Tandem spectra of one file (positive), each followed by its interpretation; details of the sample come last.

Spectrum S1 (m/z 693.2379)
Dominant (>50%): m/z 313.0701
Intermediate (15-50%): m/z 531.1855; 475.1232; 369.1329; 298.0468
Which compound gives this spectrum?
C33H41O16+; most likely C33H40O16 as [M+H]+. No structure assigned. CE 27.5.
Peak assignments: 298.0468 C16H10O6+•; 313.0701 C17H13O6+; 369.1329 C21H21O6+; 475.1232 C23H23O11+; 531.1855 C27H31O11+

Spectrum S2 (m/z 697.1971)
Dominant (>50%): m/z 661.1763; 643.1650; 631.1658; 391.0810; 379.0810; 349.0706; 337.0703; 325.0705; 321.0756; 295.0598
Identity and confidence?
C31H37O18+; most likely C31H36O18 as [M+H]+. No structure assigned. Likely class: Flavonoids. CE 27.5.
Peak assignments: 295.0598 C17H11O5+; 321.0756 C19H13O5+; 325.0705 C18H13O6+; 337.0703 C19H13O6+; 349.0706 C20H13O6+; 379.0810 C21H15O7+; 631.1658 C30H31O15+ (CH6O3 lost); 643.1650 C31H31O15+ (3 H2O lost); 661.1763 C31H33O16+ (2 H2O lost)

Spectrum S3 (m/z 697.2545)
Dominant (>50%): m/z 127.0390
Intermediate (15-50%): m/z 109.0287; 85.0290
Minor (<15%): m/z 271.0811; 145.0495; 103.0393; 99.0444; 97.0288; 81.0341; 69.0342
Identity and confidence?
Tentative composition C29H45O19+. CE 27.5.
Peak assignments: 69.0342 C4H5O+; 81.0341 C5H5O+; 85.0290 C4H5O2+; 97.0288 C5H5O2+; 99.0444 C5H7O2+; 103.0393 C4H7O3+; 109.0287 C6H5O2+; 127.0390 C6H7O3+; 145.0495 C6H9O4+; 271.0811 C12H15O7+

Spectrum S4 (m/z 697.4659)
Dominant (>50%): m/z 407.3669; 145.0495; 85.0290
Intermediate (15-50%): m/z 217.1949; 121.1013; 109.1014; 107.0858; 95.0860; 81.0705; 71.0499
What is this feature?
The ion is C42H65O8+. CE 27.5.
Peak assignments: 71.0499 C4H7O+; 81.0705 C6H9+; 85.0290 C4H5O2+; 95.0860 C7H11+; 107.0858 C8H11+; 109.1014 C8H13+; 121.1013 C9H13+; 145.0495 C6H9O4+; 217.1949 C16H25+; 407.3669 C30H47+

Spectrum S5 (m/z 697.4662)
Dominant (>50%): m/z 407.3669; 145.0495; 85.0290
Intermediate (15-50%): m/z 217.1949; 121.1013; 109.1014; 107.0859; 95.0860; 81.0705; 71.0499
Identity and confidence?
The ion is C42H65O8+. CE 27.5.
Peak assignments: 71.0499 C4H7O+; 81.0705 C6H9+; 85.0290 C4H5O2+; 95.0860 C7H11+; 107.0859 C8H11+; 109.1014 C8H13+; 121.1013 C9H13+; 145.0495 C6H9O4+; 217.1949 C16H25+; 407.3669 C30H47+

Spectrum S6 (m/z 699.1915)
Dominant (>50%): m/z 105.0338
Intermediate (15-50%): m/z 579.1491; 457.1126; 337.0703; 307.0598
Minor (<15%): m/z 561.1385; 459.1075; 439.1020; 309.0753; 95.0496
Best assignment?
Tentative composition C34H35O16+. CE 27.5.
Peak assignments: 95.0496 C6H7O+; 105.0338 C7H5O+; 307.0598 C18H11O5+; 309.0753 C18H13O5+; 337.0703 C19H13O6+; 439.1020 C23H19O9+; 457.1126 C23H21O10+; 459.1075 C26H19O8+; 561.1385 C30H25O11+; 579.1491 C30H27O12+

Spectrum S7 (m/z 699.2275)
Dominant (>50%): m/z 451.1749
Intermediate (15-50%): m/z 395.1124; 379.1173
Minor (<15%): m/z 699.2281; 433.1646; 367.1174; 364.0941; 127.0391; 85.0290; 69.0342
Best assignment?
C35H39O15+; most likely C35H38O15 as [M+H]+. No structure assigned. CE 27.5.
Peak assignments: 69.0342 C4H5O+; 85.0290 C4H5O2+; 127.0391 C6H7O3+; 367.1174 C21H19O6+; 379.1173 C22H19O6+; 395.1124 C22H19O7+; 433.1646 C26H25O6+; 451.1749 C26H27O7+; 699.2281 C35H39O15+ (precursor)

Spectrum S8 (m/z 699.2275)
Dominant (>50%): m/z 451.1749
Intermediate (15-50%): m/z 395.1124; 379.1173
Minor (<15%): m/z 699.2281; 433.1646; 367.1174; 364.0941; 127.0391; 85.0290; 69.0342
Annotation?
C35H39O15+; most likely C35H38O15 as [M+H]+. No structure assigned. CE 27.5.
Peak assignments: 69.0342 C4H5O+; 85.0290 C4H5O2+; 127.0391 C6H7O3+; 367.1174 C21H19O6+; 379.1173 C22H19O6+; 395.1124 C22H19O7+; 433.1646 C26H25O6+; 451.1749 C26H27O7+; 699.2281 C35H39O15+ (precursor)

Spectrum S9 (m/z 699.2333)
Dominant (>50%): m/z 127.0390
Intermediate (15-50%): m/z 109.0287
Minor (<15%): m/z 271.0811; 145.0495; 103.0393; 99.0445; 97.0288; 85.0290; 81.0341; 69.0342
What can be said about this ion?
Ion C28H43O20+; neutral C28H42O20, RDBE 8; structure open. CE 27.5.
Peak assignments: 69.0342 C4H5O+; 81.0341 C5H5O+; 85.0290 C4H5O2+; 97.0288 C5H5O2+; 99.0445 C5H7O2+; 103.0393 C4H7O3+; 109.0287 C6H5O2+; 127.0390 C6H7O3+; 145.0495 C6H9O4+; 271.0811 C12H15O7+

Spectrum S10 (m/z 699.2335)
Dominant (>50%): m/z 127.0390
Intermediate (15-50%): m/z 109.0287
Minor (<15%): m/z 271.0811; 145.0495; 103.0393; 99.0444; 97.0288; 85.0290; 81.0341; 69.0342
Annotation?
Formula C28H42O20 ([M+H]+), rings plus double bonds: 8. No structure assigned. CE 27.5.
Peak assignments: 69.0342 C4H5O+; 81.0341 C5H5O+; 85.0290 C4H5O2+; 97.0288 C5H5O2+; 99.0444 C5H7O2+; 103.0393 C4H7O3+; 109.0287 C6H5O2+; 127.0390 C6H7O3+; 145.0495 C6H9O4+; 271.0811 C12H15O7+

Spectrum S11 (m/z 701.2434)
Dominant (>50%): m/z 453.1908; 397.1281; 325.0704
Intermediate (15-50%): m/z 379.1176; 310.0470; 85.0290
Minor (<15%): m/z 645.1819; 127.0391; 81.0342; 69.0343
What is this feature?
C35H41O15+; most likely C35H40O15 as [M+H]+. No structure assigned. CE 27.5.
Peak assignments: 69.0343 C4H5O+; 81.0342 C5H5O+; 85.0290 C4H5O2+; 127.0391 C6H7O3+; 310.0470 C17H10O6+•; 325.0704 C18H13O6+; 379.1176 C22H19O6+; 397.1281 C22H21O7+; 453.1908 C26H29O7+; 645.1819 C31H33O15+ (C4H8 lost)

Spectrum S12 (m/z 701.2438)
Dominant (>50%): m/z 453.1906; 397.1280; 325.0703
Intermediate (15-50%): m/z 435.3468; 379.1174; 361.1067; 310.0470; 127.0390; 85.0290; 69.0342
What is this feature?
C35H41O15+; most likely C35H40O15 as [M+H]+. No structure assigned. CE 27.5.
Peak assignments: 69.0342 C4H5O+; 85.0290 C4H5O2+; 127.0390 C6H7O3+; 310.0470 C17H10O6+•; 325.0703 C18H13O6+; 361.1067 C22H17O5+; 379.1174 C22H19O6+; 397.1280 C22H21O7+; 453.1906 C26H29O7+

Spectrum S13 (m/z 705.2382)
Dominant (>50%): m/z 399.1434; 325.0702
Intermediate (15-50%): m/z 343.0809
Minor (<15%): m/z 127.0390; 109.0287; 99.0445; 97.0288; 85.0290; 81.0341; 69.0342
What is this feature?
C34H41O16+; most likely C34H40O16 as [M+H]+. No structure assigned. CE 27.5.
Peak assignments: 69.0342 C4H5O+; 81.0341 C5H5O+; 85.0290 C4H5O2+; 97.0288 C5H5O2+; 99.0445 C5H7O2+; 109.0287 C6H5O2+; 127.0390 C6H7O3+; 325.0702 C18H13O6+; 343.0809 C18H15O7+; 399.1434 C22H23O7+

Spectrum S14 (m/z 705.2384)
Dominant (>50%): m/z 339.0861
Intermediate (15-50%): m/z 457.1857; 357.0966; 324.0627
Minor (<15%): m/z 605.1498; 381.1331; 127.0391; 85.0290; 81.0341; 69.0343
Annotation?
Tentative composition C34H41O16+. CE 27.5.
Peak assignments: 69.0343 C4H5O+; 81.0341 C5H5O+; 85.0290 C4H5O2+; 127.0391 C6H7O3+; 324.0627 C18H12O6+•; 339.0861 C19H15O6+; 357.0966 C19H17O7+; 381.1331 C22H21O6+; 457.1857 C25H29O8+; 605.1498 C28H29O15+

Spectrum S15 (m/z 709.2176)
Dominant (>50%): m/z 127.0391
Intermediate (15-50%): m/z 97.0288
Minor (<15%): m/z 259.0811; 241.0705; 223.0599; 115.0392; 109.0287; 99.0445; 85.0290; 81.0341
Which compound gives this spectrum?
C29H41O20+; most likely C29H40O20 as [M+H]+. No structure assigned. Likely class: Saccharolipids. CE 27.5.
Peak assignments: 81.0341 C5H5O+; 85.0290 C4H5O2+; 97.0288 C5H5O2+; 99.0445 C5H7O2+; 109.0287 C6H5O2+; 115.0392 C5H7O3+; 127.0391 C6H7O3+; 223.0599 C11H11O5+; 241.0705 C11H13O6+; 259.0811 C11H15O7+

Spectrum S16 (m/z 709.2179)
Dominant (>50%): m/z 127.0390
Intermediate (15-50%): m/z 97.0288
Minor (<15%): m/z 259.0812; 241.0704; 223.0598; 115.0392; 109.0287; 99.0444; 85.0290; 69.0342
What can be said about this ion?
C29H41O20+; most likely C29H40O20 as [M+H]+. No structure assigned. Likely class: Saccharolipids. CE 27.5.
Peak assignments: 69.0342 C4H5O+; 85.0290 C4H5O2+; 97.0288 C5H5O2+; 99.0444 C5H7O2+; 109.0287 C6H5O2+; 115.0392 C5H7O3+; 127.0390 C6H7O3+; 223.0598 C11H11O5+; 241.0704 C11H13O6+; 259.0812 C11H15O7+

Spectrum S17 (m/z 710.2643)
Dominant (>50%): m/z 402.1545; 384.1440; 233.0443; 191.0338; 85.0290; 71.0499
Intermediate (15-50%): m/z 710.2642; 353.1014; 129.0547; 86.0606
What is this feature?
C33H44NO16+; most likely C33H43NO16 as [M+H]+. No structure assigned. Likely class: Flavonoids. CE 27.5.
Peak assignments: 71.0499 C4H7O+; 85.0290 C4H5O2+; 86.0606 C4H8NO+; 129.0547 C6H9O3+; 191.0338 C10H7O4+; 233.0443 C12H9O5+; 353.1014 C20H17O6+; 384.1440 C21H22NO6+; 402.1545 C21H24NO7+; 710.2642 C33H44NO16+ (precursor)

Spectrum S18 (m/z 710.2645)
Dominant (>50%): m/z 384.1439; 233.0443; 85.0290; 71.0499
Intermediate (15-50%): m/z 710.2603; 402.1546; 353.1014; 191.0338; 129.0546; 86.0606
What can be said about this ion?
C33H44NO16+; most likely C33H43NO16 as [M+H]+. No structure assigned. Likely class: Flavonoids. CE 27.5.
Peak assignments: 71.0499 C4H7O+; 85.0290 C4H5O2+; 86.0606 C4H8NO+; 129.0546 C6H9O3+; 191.0338 C10H7O4+; 233.0443 C12H9O5+; 353.1014 C20H17O6+; 384.1439 C21H22NO6+; 402.1546 C21H24NO7+; 710.2603 C33H44NO16+ (precursor)

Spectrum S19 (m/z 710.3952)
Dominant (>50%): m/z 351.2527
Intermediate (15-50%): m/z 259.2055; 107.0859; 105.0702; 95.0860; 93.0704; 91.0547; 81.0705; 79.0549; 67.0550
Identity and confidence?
C33H60NO15+; most likely C33H56O15 as [M+NH4]+. No structure assigned. CE 27.5.
Peak assignments: 67.0550 C5H7+; 79.0549 C6H7+; 81.0705 C6H9+; 91.0547 C7H7+; 93.0704 C7H9+; 95.0860 C7H11+; 105.0702 C8H9+; 107.0859 C8H11+; 259.2055 C18H27O+; 351.2527 C21H35O4+

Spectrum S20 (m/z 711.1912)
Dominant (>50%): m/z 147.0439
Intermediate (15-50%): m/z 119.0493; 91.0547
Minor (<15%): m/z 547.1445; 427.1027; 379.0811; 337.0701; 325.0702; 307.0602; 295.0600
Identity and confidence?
C35H35O16+; most likely C35H34O16 as [M+H]+. No structure assigned. Likely class: Flavonoids. CE 27.5.
Peak assignments: 91.0547 C7H7+; 119.0493 C8H7O+; 147.0439 C9H7O2+; 295.0600 C17H11O5+; 307.0602 C18H11O5+; 325.0702 C18H13O6+; 337.0701 C19H13O6+; 379.0811 C21H15O7+; 427.1027 C22H19O9+; 547.1445 C26H27O13+

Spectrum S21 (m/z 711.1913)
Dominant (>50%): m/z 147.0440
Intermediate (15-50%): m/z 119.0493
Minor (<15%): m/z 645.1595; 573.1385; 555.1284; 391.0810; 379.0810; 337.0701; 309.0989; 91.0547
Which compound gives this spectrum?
C35H35O16+; most likely C35H34O16 as [M+H]+. No structure assigned. Likely class: Flavonoids. CE 27.5.
Peak assignments: 91.0547 C7H7+; 119.0493 C8H7O+; 147.0440 C9H7O2+; 337.0701 C19H13O6+; 379.0810 C21H15O7+; 391.0810 C22H15O7+; 573.1385 C31H25O11+; 645.1595 C34H29O13+ (CH6O3 lost)

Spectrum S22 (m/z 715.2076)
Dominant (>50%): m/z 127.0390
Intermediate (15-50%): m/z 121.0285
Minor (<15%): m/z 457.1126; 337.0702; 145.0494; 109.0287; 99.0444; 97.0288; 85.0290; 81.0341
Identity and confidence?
Tentative composition C31H39O19+. CE 27.5.
Peak assignments: 81.0341 C5H5O+; 85.0290 C4H5O2+; 97.0288 C5H5O2+; 99.0444 C5H7O2+; 109.0287 C6H5O2+; 121.0285 C7H5O2+; 127.0390 C6H7O3+; 145.0494 C6H9O4+; 337.0702 C19H13O6+; 457.1126 C23H21O10+

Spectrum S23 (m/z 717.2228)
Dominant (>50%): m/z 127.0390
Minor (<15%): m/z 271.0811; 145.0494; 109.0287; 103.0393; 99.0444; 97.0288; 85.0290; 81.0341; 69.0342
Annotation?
Tentative composition C31H41O19+. CE 27.5.
Peak assignments: 69.0342 C4H5O+; 81.0341 C5H5O+; 85.0290 C4H5O2+; 97.0288 C5H5O2+; 99.0444 C5H7O2+; 103.0393 C4H7O3+; 109.0287 C6H5O2+; 127.0390 C6H7O3+; 145.0494 C6H9O4+; 271.0811 C12H15O7+

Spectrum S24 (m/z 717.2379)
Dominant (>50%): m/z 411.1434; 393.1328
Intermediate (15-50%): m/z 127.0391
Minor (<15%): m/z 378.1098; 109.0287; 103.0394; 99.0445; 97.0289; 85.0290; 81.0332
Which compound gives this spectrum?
C35H41O16+; most likely C35H40O16 as [M+H]+. No structure assigned. CE 27.5.
Peak assignments: 81.0332 C5H5O+; 85.0290 C4H5O2+; 97.0289 C5H5O2+; 99.0445 C5H7O2+; 103.0394 C4H7O3+; 109.0287 C6H5O2+; 127.0391 C6H7O3+; 393.1328 C23H21O6+; 411.1434 C23H23O7+

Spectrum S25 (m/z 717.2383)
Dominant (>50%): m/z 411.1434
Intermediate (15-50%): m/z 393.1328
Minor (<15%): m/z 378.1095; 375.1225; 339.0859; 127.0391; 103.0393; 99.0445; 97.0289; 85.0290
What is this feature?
C35H41O16+; most likely C35H40O16 as [M+H]+. No structure assigned. CE 27.5.
Peak assignments: 85.0290 C4H5O2+; 97.0289 C5H5O2+; 99.0445 C5H7O2+; 103.0393 C4H7O3+; 127.0391 C6H7O3+; 339.0859 C19H15O6+; 375.1225 C23H19O5+; 393.1328 C23H21O6+; 411.1434 C23H23O7+

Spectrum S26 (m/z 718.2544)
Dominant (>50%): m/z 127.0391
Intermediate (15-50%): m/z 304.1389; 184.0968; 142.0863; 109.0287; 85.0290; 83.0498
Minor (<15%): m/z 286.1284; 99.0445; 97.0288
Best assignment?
Tentative composition C31H44NO18+. CE 27.5.
Peak assignments: 83.0498 C5H7O+; 85.0290 C4H5O2+; 97.0288 C5H5O2+; 99.0445 C5H7O2+; 109.0287 C6H5O2+; 127.0391 C6H7O3+; 184.0968 C9H14NO3+; 286.1284 C13H20NO6+; 304.1389 C13H22NO7+

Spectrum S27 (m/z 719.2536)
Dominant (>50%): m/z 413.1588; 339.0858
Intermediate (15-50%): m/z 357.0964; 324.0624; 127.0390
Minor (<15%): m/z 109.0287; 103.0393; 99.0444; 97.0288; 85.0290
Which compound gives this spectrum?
Tentative composition C35H43O16+. CE 27.5.
Peak assignments: 85.0290 C4H5O2+; 97.0288 C5H5O2+; 99.0444 C5H7O2+; 103.0393 C4H7O3+; 109.0287 C6H5O2+; 127.0390 C6H7O3+; 324.0624 C18H12O6+•; 339.0858 C19H15O6+; 357.0964 C19H17O7+; 413.1588 C23H25O7+

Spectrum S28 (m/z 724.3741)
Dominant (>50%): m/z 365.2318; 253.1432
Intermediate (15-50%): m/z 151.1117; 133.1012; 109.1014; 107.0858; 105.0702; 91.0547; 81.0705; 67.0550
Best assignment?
C33H58NO16+; most likely C33H54O16 as [M+NH4]+. No structure assigned. CE 27.5.
Peak assignments: 67.0550 C5H7+; 81.0705 C6H9+; 91.0547 C7H7+; 105.0702 C8H9+; 107.0858 C8H11+; 109.1014 C8H13+; 133.1012 C10H13+; 151.1117 C10H15O+; 253.1432 C14H21O4+; 365.2318 C21H33O5+

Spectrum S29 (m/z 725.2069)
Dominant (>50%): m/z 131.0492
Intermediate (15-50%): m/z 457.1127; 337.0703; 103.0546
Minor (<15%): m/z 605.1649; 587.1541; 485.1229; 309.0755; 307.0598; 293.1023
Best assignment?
C36H37O16+; most likely C36H36O16 as [M+H]+. No structure assigned. Likely class: Flavonoids. CE 27.5.
Chance of each structure for C36H36O16 [M+H]+: 0.09 O=C(C=Cc1ccccc1)OC1C(c2c(O)c(C3OC(CO)C(O)C(O)C3O)c(O)c3c(=O)cc(-c4ccc(O)cc4)oc23)OC(CO)C(O)C1O (in silico); 0.05 O=C(C=Cc1ccccc1)OC1C(c2c(O)c(C3OC(CO)C(O)C(O)C3O)c3oc(-c4ccc(O)cc4)cc(=O)c3c2O)OC(CO)C(O)C1O (in silico); 0.86 other
Peak assignments: 103.0546 C8H7+; 131.0492 C9H7O+; 293.1023 C15H17O6+; 307.0598 C18H11O5+; 309.0755 C18H13O5+; 337.0703 C19H13O6+; 457.1127 C23H21O10+; 485.1229 C28H21O8+; 587.1541 C32H27O11+; 605.1649 C32H29O12+

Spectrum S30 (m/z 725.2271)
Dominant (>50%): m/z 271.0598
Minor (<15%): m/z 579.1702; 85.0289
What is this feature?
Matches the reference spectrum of Ligustroflavone. Formula C33H40O18, ion [M+H]+, structure CC1OC(OCC2OC(Oc3cc(O)c4c(=O)cc(-c5ccc(O)cc5)oc4c3)C(OC3OC(C)C(O)C(O)C3O)C(O)C2O)C(O)C(O)C1O. Regioisomers cannot be ruled out by MS2. (Flavonoids). CE 27.5.
Peak assignments: 85.0289 C4H5O2+; 271.0598 C15H11O5+; 579.1702 C27H31O14+

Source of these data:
Source given for the study: Ormosia hosiei
Acquired on: Q Exactive
Project: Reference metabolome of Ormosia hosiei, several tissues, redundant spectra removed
